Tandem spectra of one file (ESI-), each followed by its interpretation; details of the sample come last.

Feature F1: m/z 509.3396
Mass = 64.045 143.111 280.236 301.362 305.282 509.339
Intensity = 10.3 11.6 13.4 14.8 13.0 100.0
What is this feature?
Unknown. Energy setting: 27.5.

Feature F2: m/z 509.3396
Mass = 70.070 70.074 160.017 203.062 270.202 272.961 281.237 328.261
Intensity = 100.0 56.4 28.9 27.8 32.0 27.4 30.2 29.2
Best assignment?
Not annotated. Energy setting: 27.5.

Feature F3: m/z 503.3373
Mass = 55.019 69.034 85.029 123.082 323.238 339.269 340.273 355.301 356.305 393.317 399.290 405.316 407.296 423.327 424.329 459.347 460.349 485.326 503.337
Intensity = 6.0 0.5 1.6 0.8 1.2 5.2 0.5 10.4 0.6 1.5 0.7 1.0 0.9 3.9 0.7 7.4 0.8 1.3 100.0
label = [C3H3O-] [C4H5O-] [C4H5O2-] [C8H11O-] - [C24H35O-] - [C25H39O-] - [C28H41O-] [C26H39O3-] [C29H41O- (loss of CH6O5)] [C28H39O2- (loss of C2H8O4)] [C29H43O2- (loss of CH4O4)] - [C29H47O4- (loss of CO2)] - - [precursor]
Best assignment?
Ion formula C30H47O6-; adduct and structure open. Energy setting: 27.5.

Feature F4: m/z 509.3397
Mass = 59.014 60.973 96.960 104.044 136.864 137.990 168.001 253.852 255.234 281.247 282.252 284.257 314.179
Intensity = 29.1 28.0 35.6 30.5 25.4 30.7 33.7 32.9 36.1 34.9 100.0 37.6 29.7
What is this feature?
No confident match or formula. Energy setting: 27.5.

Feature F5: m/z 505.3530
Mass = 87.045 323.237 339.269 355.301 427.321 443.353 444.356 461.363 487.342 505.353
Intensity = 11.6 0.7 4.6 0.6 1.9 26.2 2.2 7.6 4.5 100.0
label = [C4H7O2-] - - - - [C29H47O3- (loss of CH2O3)] - [C29H49O4- (loss of CO2)] [C30H47O5- (loss of H2O)] [precursor]
Identity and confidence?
C30H49O6-; most likely C30H50O6 as [M-H]-. No structure assigned. Energy setting: 27.5.
Chance of each structure for C30H50O6 [M-H]-: CC1(C)CCCC(C)(C2CCC3(C)C2C(O)CC2C(C)(CC(=O)O)C(C(C)(C)C(=O)O)CCC23C)O1 4% | CC(C)(O)C1CCC(C)(C2CCC3(C)C2CCC2C(C)(CC(=O)O)C(C(C)(C)C(=O)O)CCC23C)O1 (in silico) 4% | CC(C)(O)C(O)CCC(C(=O)O)C1CCC2(C)C3=C(CCC12C)C1(C)CC(O)C(O)C(C)(C)C1CC3 (in silico) 3% | something else 89%

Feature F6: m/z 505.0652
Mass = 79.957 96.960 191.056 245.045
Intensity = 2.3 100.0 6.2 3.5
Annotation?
Unassigned. Energy setting: 27.5.

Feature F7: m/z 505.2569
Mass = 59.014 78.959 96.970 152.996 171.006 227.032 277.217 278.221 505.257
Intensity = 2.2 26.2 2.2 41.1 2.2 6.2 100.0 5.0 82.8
label = - [O3P-] - [C3H6O5P-] - [C6H12O7P-] [C18H29O2-] - [precursor]
What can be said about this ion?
Lipid: LPG 18:3 (C24H43O9P, [M-H]-). Double-bond position and branching are not determined. Energy setting: 27.5.

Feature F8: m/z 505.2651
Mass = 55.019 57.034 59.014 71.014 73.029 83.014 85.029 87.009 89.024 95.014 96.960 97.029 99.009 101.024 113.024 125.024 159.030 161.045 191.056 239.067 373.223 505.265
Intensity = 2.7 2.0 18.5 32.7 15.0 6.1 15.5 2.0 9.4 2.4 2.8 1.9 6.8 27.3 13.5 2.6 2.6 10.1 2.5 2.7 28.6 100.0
label = [C3H3O-] [C3H5O-] [C2H3O2-] [C3H3O2-] [C3H5O2-] [C4H3O2-] [C4H5O2-] [C3H3O3-] [C3H5O3-] [C5H3O2-] - [C5H5O2-] [C4H3O3-] [C4H5O3-] [C5H5O3-] [C6H5O3-] [C6H7O5-] [C6H9O5-] [C7H11O6-] - [C19H33O7-] [precursor]
Annotation?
Ion formula C24H41O11-; adduct and structure open. Energy setting: 27.5.

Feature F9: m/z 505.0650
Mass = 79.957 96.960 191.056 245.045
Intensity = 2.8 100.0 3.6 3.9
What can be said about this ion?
No annotation. Energy setting: 27.5.

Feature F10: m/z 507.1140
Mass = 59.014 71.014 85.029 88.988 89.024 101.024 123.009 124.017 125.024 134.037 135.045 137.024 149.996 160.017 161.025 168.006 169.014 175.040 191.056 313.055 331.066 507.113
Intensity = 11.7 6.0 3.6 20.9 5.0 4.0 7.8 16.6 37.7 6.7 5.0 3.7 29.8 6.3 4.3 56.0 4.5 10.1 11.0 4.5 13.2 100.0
label = [C2H3O2-] [C3H3O2-] [C4H5O2-] [C2HO4-] [C3H5O3-] [C4H5O3-] - [C6H4O3-•] [C6H5O3-] [C8H6O2-•] [C8H7O2-] [C7H5O3-] - - [C9H5O3-] [C7H4O5-•] [C7H5O5-] [C10H7O3-] [C7H11O6-] - - [precursor]
What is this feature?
C23H23O13-; most likely C23H24O13 as [M-H]-. No structure assigned. Energy setting: 27.5.

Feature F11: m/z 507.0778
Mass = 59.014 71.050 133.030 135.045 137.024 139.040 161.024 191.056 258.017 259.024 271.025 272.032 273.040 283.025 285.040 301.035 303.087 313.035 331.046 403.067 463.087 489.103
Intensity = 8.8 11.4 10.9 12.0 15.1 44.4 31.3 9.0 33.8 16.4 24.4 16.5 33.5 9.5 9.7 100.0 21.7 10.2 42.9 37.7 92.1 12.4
label = [C2H3O2-] [C4H7O-] [C8H5O2-] [C8H7O2-] [C7H5O3-] [C7H7O3-] [C9H5O3-] [C7H11O6-] - - - [C14H8O6-•] [C14H9O6-] - [C15H9O6-] [C15H9O7-] [C16H15O6-] [C16H9O7-] [C16H11O8-] [C19H15O10-] - -
Annotation?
C22H19O14-; most likely C22H20O14 as [M-H]-. No structure assigned. Energy setting: 27.5.
Chance of each structure for C22H20O14 [M-H]-: O=C(O)CC(=O)OCC1OC(c2c(O)cc3oc4cc(O)c(O)cc4c(=O)c3c2O)C(O)C(O)C1O (in silico) 13% | O=C(O)CC(=O)OCC1OC(c2c(O)cc(O)c3c(=O)c4cc(O)c(O)cc4oc23)C(O)C(O)C1O (in silico) 4% | something else 83%

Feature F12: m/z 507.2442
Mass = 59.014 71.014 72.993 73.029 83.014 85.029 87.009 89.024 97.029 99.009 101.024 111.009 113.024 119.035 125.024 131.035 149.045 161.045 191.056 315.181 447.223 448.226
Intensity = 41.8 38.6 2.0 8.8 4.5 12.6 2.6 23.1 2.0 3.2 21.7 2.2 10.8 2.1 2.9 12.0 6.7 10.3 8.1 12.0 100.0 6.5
label = [C2H3O2-] [C3H3O2-] - [C3H5O2-] [C4H3O2-] [C4H5O2-] - [C3H5O3-] - - [C4H5O3-] - [C5H5O3-] - - [C5H7O4-] [C5H9O5-] [C6H9O5-] [C7H11O6-] [C16H27O6-] [C21H35O10- (loss of C2H4O2)] -
What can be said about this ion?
C23H39O12-; most likely C21H36O10 as [M+CH3COO]-. No structure assigned. Class: Prenol lipids. Energy setting: 27.5.

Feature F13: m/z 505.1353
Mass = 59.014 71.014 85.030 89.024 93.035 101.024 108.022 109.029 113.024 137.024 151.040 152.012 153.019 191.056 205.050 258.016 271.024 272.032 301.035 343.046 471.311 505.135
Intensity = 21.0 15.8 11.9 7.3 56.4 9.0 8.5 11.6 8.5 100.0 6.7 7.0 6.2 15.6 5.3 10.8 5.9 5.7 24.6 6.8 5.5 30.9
label = [C2H3O2-] [C3H3O2-] [C4H5O2-] [C3H5O3-] [C6H5O-] [C4H5O3-] - [C6H5O2-] [C5H5O3-] [C7H5O3-] [C8H7O3-] - [C7H5O4-] [C7H11O6-] - - - - [C15H9O7-] [C17H11O8-] - [precursor]
What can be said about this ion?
C24H25O12-; most likely C24H26O12 as [M-H]-. No structure assigned. Energy setting: 27.5.

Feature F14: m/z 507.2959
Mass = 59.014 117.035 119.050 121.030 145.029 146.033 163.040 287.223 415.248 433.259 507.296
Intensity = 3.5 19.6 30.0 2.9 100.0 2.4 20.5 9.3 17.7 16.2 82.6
label = - [C8H5O-] [C8H7O-] - [C9H5O2-] - [C9H7O3-] [C16H31O4-] [C25H35O5- (loss of C3H8O3)] - [precursor]
Which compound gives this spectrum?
Ion formula C28H43O8-; adduct and structure open. Energy setting: 27.5.

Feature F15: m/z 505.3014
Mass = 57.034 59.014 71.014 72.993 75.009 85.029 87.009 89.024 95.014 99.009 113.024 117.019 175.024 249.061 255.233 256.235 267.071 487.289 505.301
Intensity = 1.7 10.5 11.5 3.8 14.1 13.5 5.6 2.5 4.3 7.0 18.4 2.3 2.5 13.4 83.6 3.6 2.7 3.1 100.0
label = - [C2H3O2-] [C3H3O2-] [C2HO3-] [C2H3O3-] [C4H5O2-] [C3H3O3-] - [C5H3O2-] [C4H3O3-] [C5H5O3-] - - [C9H13O8-] [C16H31O2-] - - - [precursor]
What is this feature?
C25H45O10-; most likely C25H46O10 as [M-H]-. No structure assigned. Class: Fatty Acyls. Energy setting: 27.5.
Chance of each structure for C25H46O10 [M-H]-: CCCCCCCCCCCCCCCC(=O)OCC(O)COC1OC(C(=O)O)C(O)C(O)C1O (in silico) 9% | CCCCCCCCCCCCCCCC(=O)OCC(CO)OC1OC(C(=O)O)C(O)C(O)C1O (in silico) 5% | something else 86%

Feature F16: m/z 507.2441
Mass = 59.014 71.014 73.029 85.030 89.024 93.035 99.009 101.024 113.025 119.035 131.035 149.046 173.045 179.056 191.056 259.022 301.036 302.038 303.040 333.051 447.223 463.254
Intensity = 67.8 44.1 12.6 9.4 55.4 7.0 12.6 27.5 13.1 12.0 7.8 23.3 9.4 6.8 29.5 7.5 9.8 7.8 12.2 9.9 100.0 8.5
label = [C2H3O2-] [C3H3O2-] [C3H5O2-] [C4H5O2-] [C3H5O3-] [C6H5O-] [C4H3O3-] [C4H5O3-] [C5H5O3-] [C4H7O4-] [C5H7O4-] [C5H9O5-] [C7H9O5-] [C6H11O6-] [C7H11O6-] - - - - - [C21H35O10- (loss of C2H4O2)] -
Which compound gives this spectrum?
C23H39O12-; most likely C21H36O10 as [M+CH3COO]-. No structure assigned. Class: Prenol lipids. Energy setting: 27.5.

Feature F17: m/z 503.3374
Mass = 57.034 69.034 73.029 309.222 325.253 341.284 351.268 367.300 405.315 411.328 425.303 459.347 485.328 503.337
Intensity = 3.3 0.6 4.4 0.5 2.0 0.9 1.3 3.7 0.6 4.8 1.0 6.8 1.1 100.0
label = [C3H5O-] [C4H5O-] [C3H5O2-] [C22H29O-] - - - - - [C28H43O2- (loss of C2H4O4)] - [C29H47O4- (loss of CO2)] [C30H45O5- (loss of H2O)] [precursor]
Annotation?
Ion formula C30H47O6-; adduct and structure open. Energy setting: 27.5.

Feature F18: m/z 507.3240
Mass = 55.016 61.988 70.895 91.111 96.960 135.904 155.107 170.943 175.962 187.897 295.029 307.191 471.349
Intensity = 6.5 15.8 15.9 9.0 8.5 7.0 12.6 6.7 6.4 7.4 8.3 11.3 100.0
label = - - - - - - - - - - - - [C30H47O4- (loss of HCl)]
Identity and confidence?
Ion formula C30H48ClO4-; adduct and structure open. Class: Prenol lipids. Energy setting: 27.5.

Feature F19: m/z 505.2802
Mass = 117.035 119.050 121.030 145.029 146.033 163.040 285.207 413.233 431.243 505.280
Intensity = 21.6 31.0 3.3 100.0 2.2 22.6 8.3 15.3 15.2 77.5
label = [C8H5O-] [C8H7O-] - [C9H5O2-] - [C9H7O3-] [C16H29O4-] [C25H33O5- (loss of C3H8O3)] - [precursor]
Annotation?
Ion formula C28H41O8-; adduct and structure open. Class: Cinnamic acids and derivatives. Energy setting: 27.5.

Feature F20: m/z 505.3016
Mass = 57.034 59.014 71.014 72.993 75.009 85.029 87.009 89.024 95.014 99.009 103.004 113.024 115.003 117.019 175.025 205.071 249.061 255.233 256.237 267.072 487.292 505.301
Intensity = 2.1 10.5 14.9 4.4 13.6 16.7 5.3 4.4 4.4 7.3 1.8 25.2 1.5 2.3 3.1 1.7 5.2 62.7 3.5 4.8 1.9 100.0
label = - [C2H3O2-] [C3H3O2-] [C2HO3-] [C2H3O3-] [C4H5O2-] [C3H3O3-] [C3H5O3-] [C5H3O2-] [C4H3O3-] - [C5H5O3-] - - [C6H7O6-] - [C9H13O8-] [C16H31O2-] - [C9H15O9-] - [precursor]
Annotation?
C25H45O10-; most likely C25H46O10 as [M-H]-. No structure assigned. Class: Fatty Acyls. Energy setting: 27.5.
Chance of each structure for C25H46O10 [M-H]-: CCCCCCCCCCCCCCCC(=O)OCC(O)COC1OC(C(=O)O)C(O)C(O)C1O (in silico) 9% | CCCCCCCCCCCCCCCC(=O)OCC(CO)OC1OC(C(=O)O)C(O)C(O)C1O (in silico) 5% | something else 86%

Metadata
Study organism: Coffea arabica
Instrument: Q Exactive
Dataset: Reference metabolome of Coffea arabica, several tissues, redundant spectra removed
